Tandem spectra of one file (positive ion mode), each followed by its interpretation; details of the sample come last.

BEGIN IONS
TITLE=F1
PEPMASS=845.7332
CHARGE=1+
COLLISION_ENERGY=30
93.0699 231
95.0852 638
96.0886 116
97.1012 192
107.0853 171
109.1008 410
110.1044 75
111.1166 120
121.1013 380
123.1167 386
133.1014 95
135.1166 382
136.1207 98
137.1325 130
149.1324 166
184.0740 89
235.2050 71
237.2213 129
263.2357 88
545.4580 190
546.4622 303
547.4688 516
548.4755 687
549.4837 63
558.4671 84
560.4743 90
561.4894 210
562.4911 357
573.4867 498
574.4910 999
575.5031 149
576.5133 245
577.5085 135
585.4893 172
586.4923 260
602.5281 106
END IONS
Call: The ion is C52H97N2O6+. Another ion of the same compound would help confirm this. (p = 0.92). Eluted at 20.4 min.
Peak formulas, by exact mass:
93.0699: C7H9+
95.0852: C7H11+
97.1012: C7H13+
107.0853: C8H11+
109.1008: C8H13+
111.1166: C8H15+
121.1013: C9H13+
123.1167: C9H15+
133.1014: C10H13+
135.1166: C10H15+
137.1325: C10H17+
149.1324: C11H17+
235.2050: C16H27O+
237.2213: C16H29O+
263.2357: C18H31O+
546.4622: C35H62O4+•
549.4837: C30H65N2O6+
573.4867: C37H65O4+
575.5031: C37H67O4+

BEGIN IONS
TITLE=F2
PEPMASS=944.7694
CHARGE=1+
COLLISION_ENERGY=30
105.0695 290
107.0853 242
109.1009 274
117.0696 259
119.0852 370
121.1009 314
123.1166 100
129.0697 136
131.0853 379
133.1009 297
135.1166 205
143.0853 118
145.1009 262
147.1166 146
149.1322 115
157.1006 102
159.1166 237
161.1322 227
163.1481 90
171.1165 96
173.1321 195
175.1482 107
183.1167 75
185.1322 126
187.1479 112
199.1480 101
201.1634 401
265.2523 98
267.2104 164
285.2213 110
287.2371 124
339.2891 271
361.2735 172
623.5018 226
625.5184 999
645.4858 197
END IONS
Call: Level 3: TG 58:10 | C61H98O6 | [M+NH4]+. Eluted at 20.3 min.
Peak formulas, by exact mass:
105.0695: C8H9+
107.0853: C8H11+
109.1009: C8H13+
117.0696: C9H9+
119.0852: C9H11+
121.1009: C9H13+
123.1166: C9H15+
129.0697: C10H9+
131.0853: C10H11+
133.1009: C10H13+
135.1166: C10H15+
143.0853: C11H11+
145.1009: C11H13+
147.1166: C11H15+
149.1322: C11H17+
157.1006: C12H13+
159.1166: C12H15+
161.1322: C12H17+
163.1481: C12H19+
171.1165: C13H15+
173.1321: C13H17+
175.1482: C13H19+
183.1167: C14H15+
185.1322: C14H17+
187.1479: C14H19+
199.1480: C15H19+
201.1634: C15H21+
265.2523: C18H33O+
267.2104: C20H27+
285.2213: C20H29O+
287.2371: C20H31O+
339.2891: C21H39O3+
361.2735: C23H37O3+
623.5018: C41H67O4+
625.5184: C41H69O4+
645.4858: C43H65O4+

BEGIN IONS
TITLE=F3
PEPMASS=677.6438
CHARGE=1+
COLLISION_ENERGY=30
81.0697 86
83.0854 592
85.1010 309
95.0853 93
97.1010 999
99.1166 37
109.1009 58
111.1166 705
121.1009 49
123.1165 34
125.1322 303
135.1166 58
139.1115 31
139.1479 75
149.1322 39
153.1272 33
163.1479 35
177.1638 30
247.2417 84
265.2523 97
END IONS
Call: Tentative composition C44H85O4+. (p = 0.72). Eluted at 20.4 min.
Peak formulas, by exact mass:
81.0697: C6H9+
83.0854: C6H11+
85.1010: C6H13+
95.0853: C7H11+
97.1010: C7H13+
109.1009: C8H13+
111.1166: C8H15+
121.1009: C9H13+
125.1322: C9H17+
135.1166: C10H15+
139.1479: C10H19+
247.2417: C18H31+
265.2523: C18H33O+

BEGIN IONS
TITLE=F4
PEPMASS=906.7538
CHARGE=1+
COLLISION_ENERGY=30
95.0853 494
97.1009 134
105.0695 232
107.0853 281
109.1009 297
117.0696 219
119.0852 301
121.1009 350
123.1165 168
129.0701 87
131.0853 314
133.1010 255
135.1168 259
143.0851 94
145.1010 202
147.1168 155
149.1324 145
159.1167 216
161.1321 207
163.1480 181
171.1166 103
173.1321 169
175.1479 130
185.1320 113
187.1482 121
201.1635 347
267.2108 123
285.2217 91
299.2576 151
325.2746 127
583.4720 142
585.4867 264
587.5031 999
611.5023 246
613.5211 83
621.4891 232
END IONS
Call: Lipid: TG 55:8 (C58H96O6, [M+NH4]+). Eluted at 20.3 min.
Peak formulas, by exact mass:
95.0853: C7H11+
97.1009: C7H13+
105.0695: C8H9+
107.0853: C8H11+
109.1009: C8H13+
117.0696: C9H9+
119.0852: C9H11+
121.1009: C9H13+
123.1165: C9H15+
129.0701: C10H9+
131.0853: C10H11+
133.1010: C10H13+
135.1168: C10H15+
143.0851: C11H11+
145.1010: C11H13+
147.1168: C11H15+
149.1324: C11H17+
159.1167: C12H15+
161.1321: C12H17+
163.1480: C12H19+
171.1166: C13H15+
173.1321: C13H17+
175.1479: C13H19+
185.1320: C14H17+
187.1482: C14H19+
201.1635: C15H21+
267.2108: C20H27+
285.2217: C20H29O+
299.2576: C18H35O3+
583.4720: C38H63O4+
585.4867: C38H65O4+
587.5031: C38H67O4+
611.5023: C40H67O4+

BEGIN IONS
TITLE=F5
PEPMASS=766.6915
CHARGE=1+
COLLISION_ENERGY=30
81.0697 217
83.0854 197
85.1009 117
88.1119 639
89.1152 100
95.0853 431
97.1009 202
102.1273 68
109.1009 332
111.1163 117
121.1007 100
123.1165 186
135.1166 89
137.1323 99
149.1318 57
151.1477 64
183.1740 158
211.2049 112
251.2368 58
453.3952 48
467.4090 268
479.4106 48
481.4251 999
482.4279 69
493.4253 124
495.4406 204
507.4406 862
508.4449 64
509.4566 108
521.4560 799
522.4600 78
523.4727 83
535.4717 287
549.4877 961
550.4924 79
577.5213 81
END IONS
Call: The ion is C47H92NO6+. Likely class: Glycerolipids. (p = 1.00). Eluted at 20.4 min.
Peak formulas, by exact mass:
81.0697: C6H9+
83.0854: C6H11+
85.1009: C6H13+
95.0853: C7H11+
97.1009: C7H13+
109.1009: C8H13+
111.1163: C8H15+
121.1007: C9H13+
123.1165: C9H15+
135.1166: C10H15+
137.1323: C10H17+
149.1318: C11H17+
151.1477: C11H19+
183.1740: C12H23O+
211.2049: C14H27O+
251.2368: C17H31O+
467.4090: C29H55O4+
481.4251: C30H57O4+
493.4253: C31H57O4+
495.4406: C31H59O4+
507.4406: C32H59O4+
509.4566: C32H61O4+
521.4560: C33H61O4+
535.4717: C34H63O4+
549.4877: C35H65O4+

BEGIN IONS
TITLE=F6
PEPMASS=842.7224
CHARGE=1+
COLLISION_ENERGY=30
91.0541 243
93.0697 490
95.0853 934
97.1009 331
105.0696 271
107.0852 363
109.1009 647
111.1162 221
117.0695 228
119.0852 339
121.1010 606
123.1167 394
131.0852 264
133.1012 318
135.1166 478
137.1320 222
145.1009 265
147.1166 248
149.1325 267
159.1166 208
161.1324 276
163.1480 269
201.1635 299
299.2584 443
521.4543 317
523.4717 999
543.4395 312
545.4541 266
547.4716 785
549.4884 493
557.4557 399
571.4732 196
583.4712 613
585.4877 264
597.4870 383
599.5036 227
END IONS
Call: The ion is C53H96NO6+. (p = 0.99). Eluted at 20.3 min.
Peak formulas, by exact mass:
91.0541: C7H7+
93.0697: C7H9+
95.0853: C7H11+
97.1009: C7H13+
105.0696: C8H9+
107.0852: C8H11+
109.1009: C8H13+
111.1162: C8H15+
117.0695: C9H9+
119.0852: C9H11+
121.1010: C9H13+
123.1167: C9H15+
131.0852: C10H11+
133.1012: C10H13+
135.1166: C10H15+
137.1320: C10H17+
145.1009: C11H13+
147.1166: C11H15+
149.1325: C11H17+
159.1166: C12H15+
161.1324: C12H17+
163.1480: C12H19+
201.1635: C15H21+
299.2584: C18H35O3+
521.4543: C33H61O4+
523.4717: C33H63O4+
543.4395: C35H59O4+
545.4541: C35H61O4+
547.4716: C35H63O4+
549.4884: C38H63NO+•
557.4557: C36H61O4+
583.4712: C38H63O4+
585.4877: C38H65O4+
597.4870: C39H65O4+
599.5036: C39H67O4+

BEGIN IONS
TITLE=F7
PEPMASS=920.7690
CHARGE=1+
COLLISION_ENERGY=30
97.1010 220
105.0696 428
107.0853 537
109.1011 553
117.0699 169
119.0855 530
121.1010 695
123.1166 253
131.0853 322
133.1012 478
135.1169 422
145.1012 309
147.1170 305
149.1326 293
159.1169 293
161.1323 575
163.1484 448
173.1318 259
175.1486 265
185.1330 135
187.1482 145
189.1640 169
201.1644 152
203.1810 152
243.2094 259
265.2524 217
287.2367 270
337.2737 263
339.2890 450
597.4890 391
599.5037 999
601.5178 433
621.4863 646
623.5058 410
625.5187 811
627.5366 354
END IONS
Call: The ion is C59H102NO6+. Likely class: Glycerolipids. (p = 1.00). Eluted at 20.4 min.
Peak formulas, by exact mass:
97.1010: C7H13+
105.0696: C8H9+
107.0853: C8H11+
109.1011: C8H13+
117.0699: C9H9+
119.0855: C9H11+
121.1010: C9H13+
123.1166: C9H15+
131.0853: C10H11+
133.1012: C10H13+
135.1169: C10H15+
145.1012: C11H13+
147.1170: C11H15+
149.1326: C11H17+
159.1169: C12H15+
161.1323: C12H17+
163.1484: C12H19+
173.1318: C13H17+
175.1486: C13H19+
185.1330: C14H17+
187.1482: C14H19+
189.1640: C14H21+
201.1644: C15H21+
243.2094: C18H27+
265.2524: C18H33O+
287.2367: C20H31O+
337.2737: C21H37O3+
339.2890: C21H39O3+
599.5037: C39H67O4+
601.5178: C39H69O4+
621.4863: C41H65O4+
625.5187: C41H69O4+
627.5366: C44H69NO+•

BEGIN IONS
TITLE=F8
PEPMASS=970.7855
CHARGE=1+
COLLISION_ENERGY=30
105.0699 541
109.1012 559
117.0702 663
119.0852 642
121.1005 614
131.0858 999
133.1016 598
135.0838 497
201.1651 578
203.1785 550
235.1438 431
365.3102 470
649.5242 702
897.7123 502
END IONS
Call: Likely formula C63H100O6 ([M+NH4]+, ion C63H104NO6+). (p = 1.00). Eluted at 20.4 min.
Peak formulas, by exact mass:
105.0699: C8H9+
109.1012: C8H13+
117.0702: C9H9+
119.0852: C9H11+
121.1005: C9H13+
131.0858: C10H11+
133.1016: C10H13+
203.1785: C15H23+

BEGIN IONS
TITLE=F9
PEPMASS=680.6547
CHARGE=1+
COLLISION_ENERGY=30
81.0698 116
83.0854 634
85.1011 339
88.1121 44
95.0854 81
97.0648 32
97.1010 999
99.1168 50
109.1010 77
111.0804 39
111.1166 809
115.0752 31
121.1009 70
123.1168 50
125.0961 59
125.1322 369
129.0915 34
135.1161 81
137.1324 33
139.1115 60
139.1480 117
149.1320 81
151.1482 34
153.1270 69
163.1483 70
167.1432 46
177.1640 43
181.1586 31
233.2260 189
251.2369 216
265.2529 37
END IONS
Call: Likely formula C43H82O4 ([M+NH4]+, ion C43H86NO4+). (p = 0.90). Eluted at 20.3 min.
Peak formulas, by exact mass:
81.0698: C6H9+
83.0854: C6H11+
85.1011: C6H13+
95.0854: C7H11+
97.1010: C7H13+
99.1168: C7H15+
109.1010: C8H13+
111.1166: C8H15+
121.1009: C9H13+
123.1168: C9H15+
125.0961: C8H13O+
125.1322: C9H17+
135.1161: C10H15+
139.1115: C9H15O+
139.1480: C10H19+
149.1320: C11H17+
153.1270: C10H17O+
163.1483: C12H19+
167.1432: C11H19O+
177.1640: C13H21+
233.2260: C17H29+
251.2369: C17H31O+

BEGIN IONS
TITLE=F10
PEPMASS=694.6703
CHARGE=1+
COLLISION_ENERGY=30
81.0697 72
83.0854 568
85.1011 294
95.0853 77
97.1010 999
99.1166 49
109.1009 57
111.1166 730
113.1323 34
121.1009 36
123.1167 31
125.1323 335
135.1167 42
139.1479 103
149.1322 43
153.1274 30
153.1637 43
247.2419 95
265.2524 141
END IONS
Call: Likely formula C44H84O4 ([M+NH4]+, ion C44H88NO4+). (p = 0.88). Eluted at 20.4 min.
Peak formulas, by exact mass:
81.0697: C6H9+
83.0854: C6H11+
85.1011: C6H13+
95.0853: C7H11+
97.1010: C7H13+
99.1166: C7H15+
109.1009: C8H13+
111.1166: C8H15+
125.1323: C9H17+
135.1167: C10H15+
139.1479: C10H19+
149.1322: C11H17+
153.1637: C11H21+
247.2419: C18H31+
265.2524: C18H33O+

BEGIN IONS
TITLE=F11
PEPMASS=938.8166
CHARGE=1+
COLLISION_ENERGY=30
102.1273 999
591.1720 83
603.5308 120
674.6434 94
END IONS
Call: The ion is C60H108NO6+. (p = 0.92). Eluted at 20.3 min.
Peak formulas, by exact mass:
674.6434: C44H84NO3+

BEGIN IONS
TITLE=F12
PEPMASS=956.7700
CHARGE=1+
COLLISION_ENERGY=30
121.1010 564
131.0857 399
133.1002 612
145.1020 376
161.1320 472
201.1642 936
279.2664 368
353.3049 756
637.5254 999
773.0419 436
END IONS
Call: The ion is C62H102NO6+. Likely class: Glycerolipids. (p = 0.98). Eluted at 20.3 min.
Peak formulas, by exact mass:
121.1010: C9H13+
131.0857: C10H11+
133.1002: C10H13+
161.1320: C12H17+
201.1642: C15H21+
353.3049: C22H41O3+
637.5254: C38H71NO6+•

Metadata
Species: Caenorhabditis elegans
Acquired on: Thermo Orbitrap ID-X Tribrid
Genotype: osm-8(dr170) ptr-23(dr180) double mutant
Material: whole worms (day 1 adults)
Time: day 1 adult
Medium: NGM plates with OP50, 51 mM NaCl
Method: positive mode lipidomics, C18
Run details: sample source: C.Elegans tissue
Title: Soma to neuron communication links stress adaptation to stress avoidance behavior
